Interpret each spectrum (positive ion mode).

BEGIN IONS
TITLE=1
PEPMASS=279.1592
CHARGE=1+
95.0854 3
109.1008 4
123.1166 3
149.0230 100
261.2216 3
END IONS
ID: Level 3: C16H22O4 | [M+H]+ | Dibutyl phthalate or isomer | CCCCOC(=O)c1ccccc1C(=O)OCCCC. tR 1124 s.
Assigned peaks: 95.0854 C7H11+ | 109.1008 C8H13+ | 123.1166 C9H15+ | 149.0230 C8H5O3+

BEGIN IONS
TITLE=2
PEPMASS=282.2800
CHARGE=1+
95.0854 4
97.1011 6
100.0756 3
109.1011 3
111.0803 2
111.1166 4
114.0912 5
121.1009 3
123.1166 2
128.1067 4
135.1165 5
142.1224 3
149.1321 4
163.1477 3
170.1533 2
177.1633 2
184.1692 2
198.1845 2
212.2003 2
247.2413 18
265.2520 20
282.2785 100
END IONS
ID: C18H35NO, seen as [M+H]+: FA 18:1 amide. The chain is known only by its carbons and double bonds. tR 1694 s.
Assigned peaks: 95.0854 C7H11+ | 97.1011 C7H13+ | 100.0756 C5H10NO+ | 109.1011 C8H13+ | 111.0803 C7H11O+ | 111.1166 C8H15+ | 114.0912 C6H12NO+ | 121.1009 C9H13+ | 123.1166 C9H15+ | 128.1067 C7H14NO+ | 135.1165 C10H15+ | 142.1224 C8H16NO+ | 149.1321 C11H17+ | 170.1533 C10H20NO+ | 184.1692 C11H22NO+ (C7H14 lost) | 198.1845 C12H24NO+ (C6H12 lost) | 212.2003 C13H26NO+ (C5H10 lost) | 247.2413 C18H31+ (H2O + NH3 lost) | 265.2520 C18H33O+ (NH3 lost) | 282.2785 C18H36NO+ (precursor)

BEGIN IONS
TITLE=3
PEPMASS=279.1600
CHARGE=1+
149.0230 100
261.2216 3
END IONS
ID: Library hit: Dibutyl phthalate; C16H22O4; [M+H]+; CCCCOC(=O)c1ccccc1C(=O)OCCCC. No standard was run, so an isomer is possible. tR 1389 s.
Assigned peaks: 149.0230 C8H5O3+

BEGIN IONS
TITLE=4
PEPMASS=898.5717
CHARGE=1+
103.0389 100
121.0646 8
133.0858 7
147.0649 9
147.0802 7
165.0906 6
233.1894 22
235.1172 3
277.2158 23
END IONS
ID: C44H84NO17+; most likely C44H80O17 as [M+NH4]+. No structure assigned. Confidence 0.97. tR 910 s.
Possible structures for C44H80O17 [M+NH4]+ (probability): CCCCCCCCc1ccc(OCCOCCOCCOCCOCCOCCOCCOCCOCCOCCOCCOCCOCCOCCOCC(=O)O)cc1 0.19 | CC(C)(C)CC(C)(C)c1ccc(OCCOCCOCCOCCOCCOCCOCCOCCOCCOCCOCCOCCOCCOCCOCC(=O)O)cc1 (in silico) 0.09 | other 0.72
Assigned peaks: 103.0389 C4H7O3+ | 121.0646 C8H9O+ | 133.0858 C6H13O3+ | 147.0649 C6H11O4+ | 147.0802 C10H11O+ | 165.0906 C10H13O2+ | 233.1894 C16H25O+ | 277.2158 C18H29O2+

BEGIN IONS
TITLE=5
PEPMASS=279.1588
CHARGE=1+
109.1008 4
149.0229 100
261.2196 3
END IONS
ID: C16H22O4, [M+H]+: Dibutyl phthalate or an isomer (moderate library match). CCCCOC(=O)c1ccccc1C(=O)OCCCC. tR 1517 s.
Assigned peaks: 109.1008 C8H13+ | 149.0229 C8H5O3+

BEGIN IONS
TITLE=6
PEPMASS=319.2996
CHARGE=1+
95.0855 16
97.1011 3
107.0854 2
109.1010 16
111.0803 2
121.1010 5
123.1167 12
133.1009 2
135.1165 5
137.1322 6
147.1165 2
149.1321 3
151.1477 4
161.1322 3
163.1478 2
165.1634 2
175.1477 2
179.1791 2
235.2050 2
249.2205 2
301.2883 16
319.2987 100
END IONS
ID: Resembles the [M+H-H2O]+ spectrum of FA 18:2 (m/z 263.2369); the precursor differs by +C4H8. 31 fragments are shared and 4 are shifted. Ion formula C22H39O+. Most simply C4H8 more (longer chain), position undetermined. tR 1356 s.
Assigned peaks: 95.0855 C7H11+ | 97.1011 C7H13+ | 107.0854 C8H11+ | 109.1010 C8H13+ | 111.0803 C7H11O+ | 121.1010 C9H13+ | 123.1167 C9H15+ | 133.1009 C10H13+ | 135.1165 C10H15+ | 137.1322 C10H17+ | 147.1165 C11H15+ | 149.1321 C11H17+ | 151.1477 C11H19+ | 161.1322 C12H17+ | 163.1478 C12H19+ | 165.1634 C12H21+ | 175.1477 C13H19+ | 179.1791 C13H23+ | 301.2883 C22H37+ (H2O lost) | 319.2987 C22H39O+ (precursor)

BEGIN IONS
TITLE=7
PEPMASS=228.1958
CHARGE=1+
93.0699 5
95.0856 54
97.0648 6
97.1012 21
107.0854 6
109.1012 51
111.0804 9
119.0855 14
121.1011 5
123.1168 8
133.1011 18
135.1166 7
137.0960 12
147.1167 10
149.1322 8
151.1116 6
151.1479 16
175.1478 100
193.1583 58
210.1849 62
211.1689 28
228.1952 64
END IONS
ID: Composition C13H26NO2+; not identified further. Class: Fatty Acyls. Confidence 1.00. tR 1340 s.
Assigned peaks: 93.0699 C7H9+ | 95.0856 C7H11+ | 97.0648 C6H9O+ | 97.1012 C7H13+ | 107.0854 C8H11+ | 109.1012 C8H13+ | 111.0804 C7H11O+ | 119.0855 C9H11+ | 121.1011 C9H13+ | 123.1168 C9H15+ | 133.1011 C10H13+ (C3H13NO2 lost) | 135.1166 C10H15+ (C3H11NO2 lost) | 147.1167 C11H15+ (C2H11NO2 lost) | 149.1322 C11H17+ (C2H9NO2 lost) | 151.1116 C10H15O+ (C3H11NO lost) | 151.1479 C11H19+ (C2H7NO2 lost) | 175.1478 C13H19+ (2 H2O + NH3 lost) | 193.1583 C13H21O+ (H2O + NH3 lost) | 210.1849 C13H24NO+ (H2O lost) | 211.1689 C13H23O2+ (NH3 lost) | 228.1952 C13H26NO2+ (precursor)

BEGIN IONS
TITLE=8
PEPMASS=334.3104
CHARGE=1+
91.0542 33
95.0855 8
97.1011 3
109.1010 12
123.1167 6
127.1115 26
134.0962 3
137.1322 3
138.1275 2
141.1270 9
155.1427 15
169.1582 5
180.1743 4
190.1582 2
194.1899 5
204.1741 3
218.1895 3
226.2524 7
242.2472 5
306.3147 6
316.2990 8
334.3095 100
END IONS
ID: Composition C22H40NO+; not identified further. Confidence 0.98. tR 1616 s.
Assigned peaks: 91.0542 C7H7+ | 95.0855 C7H11+ | 97.1011 C7H13+ | 109.1010 C8H13+ | 123.1167 C9H15+ | 127.1115 C8H15O+ | 134.0962 C9H12N+ | 137.1322 C10H17+ | 138.1275 C9H16N+ | 141.1270 C9H17O+ | 155.1427 C10H19O+ | 169.1582 C11H21O+ | 180.1743 C12H22N+ | 190.1582 C13H20N+ | 194.1899 C13H24N+ | 204.1741 C14H22N+ | 218.1895 C15H24N+ | 226.2524 C15H32N+ | 242.2472 C15H32NO+ (C7H8 lost) | 306.3147 C21H40N+ (CO lost) | 316.2990 C22H38N+ (H2O lost) | 334.3095 C22H40NO+ (precursor)

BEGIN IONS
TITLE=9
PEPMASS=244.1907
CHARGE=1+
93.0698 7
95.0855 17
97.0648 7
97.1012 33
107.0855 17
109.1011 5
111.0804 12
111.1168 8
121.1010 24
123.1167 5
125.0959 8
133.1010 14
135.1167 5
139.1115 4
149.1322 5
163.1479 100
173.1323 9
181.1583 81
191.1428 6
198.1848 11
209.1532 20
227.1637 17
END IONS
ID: Composition C13H26NO3+; not identified further. Confidence 1.00. tR 1708 s.
Assigned peaks: 93.0698 C7H9+ | 95.0855 C7H11+ | 97.0648 C6H9O+ | 97.1012 C7H13+ | 107.0855 C8H11+ | 109.1011 C8H13+ | 111.0804 C7H11O+ | 111.1168 C8H15+ | 121.1010 C9H13+ | 123.1167 C9H15+ | 125.0959 C8H13O+ | 133.1010 C10H13+ | 135.1167 C10H15+ | 139.1115 C9H15O+ | 149.1322 C11H17+ (C2H9NO3 lost) | 163.1479 C12H19+ (CH7NO3 lost) | 173.1323 C13H17+ (H9NO3 lost) | 181.1583 C12H21O+ (CH5NO2 lost) | 191.1428 C13H19O+ (2 H2O + NH3 lost) | 198.1848 C12H24NO+ (CH2O2 lost) | 209.1532 C13H21O2+ (H2O + NH3 lost) | 227.1637 C13H23O3+ (NH3 lost)

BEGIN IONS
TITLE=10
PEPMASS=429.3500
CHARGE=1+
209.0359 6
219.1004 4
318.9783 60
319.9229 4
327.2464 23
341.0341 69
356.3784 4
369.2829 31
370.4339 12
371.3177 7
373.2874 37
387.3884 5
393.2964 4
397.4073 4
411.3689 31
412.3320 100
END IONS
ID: Not annotated. tR 1570 s.

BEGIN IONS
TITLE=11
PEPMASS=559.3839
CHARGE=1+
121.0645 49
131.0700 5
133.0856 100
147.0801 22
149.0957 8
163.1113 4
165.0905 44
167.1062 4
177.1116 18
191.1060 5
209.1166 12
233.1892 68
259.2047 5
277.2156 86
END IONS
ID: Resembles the [M+H]+ spectrum of Nonoxynol-9 (CCCCCCCCCc1ccc(OCCOCCOCCOCCOCCOCCOCCOCCOCCO)cc1, m/z 617.4259); the precursor differs by -C3H6O. 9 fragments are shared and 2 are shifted. That gives C30H54O9 ([M+H]+). The formula is firmer than the structure. tR 900 s.
Assigned peaks: 121.0645 C8H9O+ | 133.0856 C6H13O3+ | 147.0801 C10H11O+ | 165.0905 C10H13O2+ | 177.1116 C8H17O4+ | 209.1166 C12H17O3+ | 233.1892 C16H25O+ | 277.2156 C18H29O2+

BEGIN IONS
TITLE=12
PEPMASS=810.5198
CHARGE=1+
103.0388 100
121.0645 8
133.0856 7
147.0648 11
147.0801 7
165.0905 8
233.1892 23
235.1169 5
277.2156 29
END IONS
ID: C40H76NO15+; most likely C40H72O15 as [M+NH4]+. No structure assigned. Confidence 0.98. tR 927 s.
Possible structures for C40H72O15 [M+NH4]+ (probability): CCCCCCCCc1ccc(OCCOCCOCCOCCOCCOCCOCCOCCOCCOCCOCCOCCOCC(=O)O)cc1 0.25 | CC(C)(C)CC(C)(C)c1ccc(OCCOCCOCCOCCOCCOCCOCCOCCOCCOCCOCCOCCOCC(=O)O)cc1 (in silico) 0.13 | other 0.62
Assigned peaks: 103.0388 C4H7O3+ | 121.0645 C8H9O+ | 133.0856 C6H13O3+ | 147.0648 C6H11O4+ | 147.0801 C10H11O+ | 165.0905 C10H13O2+ | 233.1892 C16H25O+ | 235.1169 C10H19O6+ | 277.2156 C18H29O2+

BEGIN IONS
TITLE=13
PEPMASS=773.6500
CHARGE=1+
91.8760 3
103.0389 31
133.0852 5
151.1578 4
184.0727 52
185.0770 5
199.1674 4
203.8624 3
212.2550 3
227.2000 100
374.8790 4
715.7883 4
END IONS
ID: Fragments are those of a sphingomyelin. Mass fits SM 39:1;O2, C44H89N2O6P, as [M+H]+. tR 1714 s.
Assigned peaks: 103.0389 C4H7O3+ | 184.0727 C5H15NO4P+ | 227.2000 C14H27O2+

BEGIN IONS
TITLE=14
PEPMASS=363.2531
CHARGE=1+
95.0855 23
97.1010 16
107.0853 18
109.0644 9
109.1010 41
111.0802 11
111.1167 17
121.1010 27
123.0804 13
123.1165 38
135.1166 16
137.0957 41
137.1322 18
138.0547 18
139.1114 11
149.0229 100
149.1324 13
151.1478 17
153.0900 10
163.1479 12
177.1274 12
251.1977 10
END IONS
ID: C22H35O4+; most likely C22H34O4 as [M+H]+. No structure assigned. Confidence 0.91. tR 1689 s.
Assigned peaks: 95.0855 C7H11+ | 97.1010 C7H13+ | 107.0853 C8H11+ | 109.0644 C7H9O+ | 109.1010 C8H13+ | 111.0802 C7H11O+ | 111.1167 C8H15+ | 121.1010 C9H13+ | 123.0804 C8H11O+ | 123.1165 C9H15+ | 135.1166 C10H15+ | 137.0957 C9H13O+ | 137.1322 C10H17+ | 139.1114 C9H15O+ | 149.0229 C8H5O3+ | 149.1324 C11H17+ | 151.1478 C11H19+ | 153.0900 C9H13O2+ | 163.1479 C12H19+ | 177.1274 C12H17O+

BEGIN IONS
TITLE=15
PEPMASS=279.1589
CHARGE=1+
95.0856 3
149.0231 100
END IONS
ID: C16H22O4, seen as [M+H]+. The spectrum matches Dibutyl phthalate, CCCCOC(=O)c1ccccc1C(=O)OCCCC (MSI level 2). Regioisomers cannot be ruled out by MS2. tR 1323 s.
Assigned peaks: 95.0856 C7H11+ | 149.0231 C8H5O3+

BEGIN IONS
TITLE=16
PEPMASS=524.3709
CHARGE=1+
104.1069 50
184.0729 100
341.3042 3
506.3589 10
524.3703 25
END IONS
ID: LPC 18:0, C26H54NO7P, [M+H]+; lysophosphatidylcholine by its class-specific fragments. tR 1585 s.
Assigned peaks: 104.1069 C5H14NO+ | 184.0729 C5H15NO4P+ | 506.3589 C26H53NO6P+ (H2O lost) | 524.3703 C26H55NO7P+ (precursor)

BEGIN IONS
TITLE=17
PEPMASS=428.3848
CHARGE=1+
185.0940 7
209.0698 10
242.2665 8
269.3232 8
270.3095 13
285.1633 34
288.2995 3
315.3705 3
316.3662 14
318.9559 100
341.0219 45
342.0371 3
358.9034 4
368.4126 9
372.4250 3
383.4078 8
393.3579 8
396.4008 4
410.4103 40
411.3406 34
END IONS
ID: No confident match or formula. tR 1312 s.

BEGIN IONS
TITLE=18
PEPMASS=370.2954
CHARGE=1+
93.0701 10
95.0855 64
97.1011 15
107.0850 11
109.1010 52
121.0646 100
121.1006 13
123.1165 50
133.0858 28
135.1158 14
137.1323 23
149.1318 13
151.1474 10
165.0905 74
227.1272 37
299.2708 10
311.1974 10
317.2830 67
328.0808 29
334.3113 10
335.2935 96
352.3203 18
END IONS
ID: Composition C21H40NO4+; not identified further. Confidence 0.96. tR 1155 s.
Assigned peaks: 93.0701 C7H9+ | 95.0855 C7H11+ | 97.1011 C7H13+ | 107.0850 C8H11+ | 109.1010 C8H13+ | 121.0646 C8H9O+ | 121.1006 C9H13+ | 123.1165 C9H15+ | 135.1158 C10H15+ | 137.1323 C10H17+ | 149.1318 C11H17+ | 151.1474 C11H19+ | 165.0905 C10H13O2+ | 227.1272 C12H19O4+

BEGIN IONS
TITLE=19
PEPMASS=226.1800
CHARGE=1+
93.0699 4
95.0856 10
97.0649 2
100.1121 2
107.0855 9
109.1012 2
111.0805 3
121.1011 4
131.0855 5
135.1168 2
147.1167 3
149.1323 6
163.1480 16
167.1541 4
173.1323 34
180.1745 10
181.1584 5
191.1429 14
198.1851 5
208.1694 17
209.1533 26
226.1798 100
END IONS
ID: Composition C13H24NO2+; not identified further. Confidence 1.00. tR 1699 s.
Assigned peaks: 93.0699 C7H9+ | 95.0856 C7H11+ | 97.0649 C6H9O+ | 100.1121 C6H14N+ | 107.0855 C8H11+ | 109.1012 C8H13+ | 111.0805 C7H11O+ | 121.1011 C9H13+ | 131.0855 C10H11+ (C3H13NO2 lost) | 135.1168 C10H15+ (C3H9NO2 lost) | 147.1167 C11H15+ (C2H9NO2 lost) | 149.1323 C11H17+ (C2H7NO2 lost) | 163.1480 C12H19+ (CH5NO2 lost) | 173.1323 C13H17+ (2 H2O + NH3 lost) | 180.1745 C12H22N+ (CH2O2 lost) | 181.1584 C12H21O+ (CH3NO lost) | 191.1429 C13H19O+ (H2O + NH3 lost) | 198.1851 C12H24NO+ (CO lost) | 208.1694 C13H22NO+ (H2O lost) | 209.1533 C13H21O2+ (NH3 lost) | 226.1798 C13H24NO2+ (precursor)

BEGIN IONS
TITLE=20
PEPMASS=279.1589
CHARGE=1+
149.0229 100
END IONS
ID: Dibutyl phthalate, C16H22O4, [M+H]+, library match (level 2). SMILES c1ccc(C(=O)OCCCC)c(C(=O)OCCCC)c1 Stereochemistry is not determined. tR 1192 s.
Assigned peaks: 149.0229 C8H5O3+

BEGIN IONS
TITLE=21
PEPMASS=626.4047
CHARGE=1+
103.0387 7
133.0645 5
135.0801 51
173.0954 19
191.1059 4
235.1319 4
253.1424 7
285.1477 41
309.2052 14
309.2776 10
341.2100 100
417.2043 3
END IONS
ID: C37H56NO7+; most likely C37H52O7 as [M+NH4]+. No structure assigned. Confidence 0.95. tR 1413 s.
Assigned peaks: 103.0387 C4H7O3+ | 133.0645 C9H9O+ | 135.0801 C9H11O+ | 173.0954 C12H13O+ | 253.1424 C14H21O4+ | 285.1477 C18H21O3+ | 309.2052 C18H29O4+ | 309.2776 C20H37O2+ | 341.2100 C22H29O3+

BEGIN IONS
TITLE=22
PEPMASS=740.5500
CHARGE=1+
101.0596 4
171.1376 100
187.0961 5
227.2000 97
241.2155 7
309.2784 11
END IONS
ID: C38H78NO12+; most likely C38H74O12 as [M+NH4]+. No structure assigned. Confidence 0.95. tR 1671 s.
Possible structures for C38H74O12 [M+NH4]+ (probability): CCCCCCCCCCCC(=O)OCCOCCOCCOCCOCCOCCOCCOCCOCCOC(=O)CCCCCCC 0.62 | CCCCCCCCCCCC(=O)OCCOCCOCCOCCOCCOCCOCCOCCOCCOC(=O)C(CC)CCCC 0.06 | other 0.32
Assigned peaks: 101.0596 C5H9O2+ | 171.1376 C10H19O2+ | 187.0961 C9H15O4+ | 227.2000 C14H27O2+ | 241.2155 C15H29O2+ | 309.2784 C20H37O2+

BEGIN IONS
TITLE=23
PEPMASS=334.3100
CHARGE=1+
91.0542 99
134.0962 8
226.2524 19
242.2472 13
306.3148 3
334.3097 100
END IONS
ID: Composition C22H40NO+; not identified further. Confidence 1.00. tR 1560 s.
Assigned peaks: 91.0542 C7H7+ | 134.0962 C9H12N+ | 226.2524 C15H32N+ | 242.2472 C15H32NO+ (C7H8 lost) | 334.3097 C22H40NO+ (precursor)

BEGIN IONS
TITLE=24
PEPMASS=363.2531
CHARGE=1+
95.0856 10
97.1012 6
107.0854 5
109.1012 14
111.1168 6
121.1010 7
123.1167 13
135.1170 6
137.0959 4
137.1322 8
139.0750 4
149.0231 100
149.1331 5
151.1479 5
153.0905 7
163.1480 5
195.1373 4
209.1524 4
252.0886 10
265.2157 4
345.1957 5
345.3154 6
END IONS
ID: C22H35O4+; most likely C22H34O4 as [M+H]+. No structure assigned. Confidence 0.94. tR 1749 s.
Assigned peaks: 95.0856 C7H11+ | 97.1012 C7H13+ | 107.0854 C8H11+ | 109.1012 C8H13+ | 111.1168 C8H15+ | 121.1010 C9H13+ | 123.1167 C9H15+ | 135.1170 C10H15+ | 137.0959 C9H13O+ | 137.1322 C10H17+ | 139.0750 C8H11O2+ | 149.0231 C8H5O3+ | 149.1331 C11H17+ | 151.1479 C11H19+ | 153.0905 C9H13O2+ | 163.1480 C12H19+ | 209.1524 C13H21O2+

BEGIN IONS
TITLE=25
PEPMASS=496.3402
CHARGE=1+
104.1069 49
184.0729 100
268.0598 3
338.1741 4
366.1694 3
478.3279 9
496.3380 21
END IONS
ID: Lipid: LPC 16:0 (C24H50NO7P, [M+H]+). tR 1317 s.
Assigned peaks: 104.1069 C5H14NO+ | 184.0729 C5H15NO4P+ | 478.3279 C24H49NO6P+ (H2O lost) | 496.3380 C24H51NO7P+ (precursor)

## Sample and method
Organism or sample type: Homo sapiens
Acquired on: LTQ Orbitrap Velos
Preparation in this study: MPLEx chloroform/methanol extraction of cells, lipid (organic) phase dried; LC-MS/MS lipidomics in positive mode on a C18 HSS T3 column, LTQ Orbitrap Velos.
This injection: treatment: icMERS-CoV infection; time: 12 h; method: lipidomics LC-MS/MS, HSST3 column, positive mode; material: primary lung fibroblasts
Study: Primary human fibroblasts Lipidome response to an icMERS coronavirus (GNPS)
